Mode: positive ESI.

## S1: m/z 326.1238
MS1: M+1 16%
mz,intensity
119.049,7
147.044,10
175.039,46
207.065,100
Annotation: Fragment formulas: 207.065 C11H11O4+, 175.039 C10H7O3+. Ion formula C15H20NO7+; adduct and structure open. Estimated probability 1.00. RT = 4.9 min CE 30.

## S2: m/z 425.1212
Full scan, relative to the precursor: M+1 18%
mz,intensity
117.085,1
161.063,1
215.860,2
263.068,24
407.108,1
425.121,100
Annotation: Ion C18H26KO9+, likely [M+K]+ of C18H26O9; structure open. Another ion of the same compound would help confirm this. Estimated probability 0.93. RT = 4.8 min CE 30.

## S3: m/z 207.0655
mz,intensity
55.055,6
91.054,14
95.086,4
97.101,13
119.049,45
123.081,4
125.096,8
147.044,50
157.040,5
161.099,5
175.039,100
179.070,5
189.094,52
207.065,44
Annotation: Fragments: 175.039 C10H7O3+, 147.044 C9H7O2+, 119.049 C8H7O+, 91.054 C7H7+. Sinapic acid, COc1cc(C=CC(=O)O)cc(OC)c1O or a close isomer (C11H12O5, [M+H-H2O]+). Estimated probability 0.92. RT = 4.9 min CE 30.
Possible structures for C11H12O5 [M+H-H2O]+ (probability): Sinapic acid, COc1cc(C=CC(=O)O)cc(OC)c1O: 0.21; other: 0.79

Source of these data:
Organism: Arabidopsis thaliana
Instrument: Thermo Q Exactive HF hybrid Orbitrap
Method: HILIC amide, positive mode
Material: plant tissue
Project: Arabidopsis Nit1 knockout metabolomics
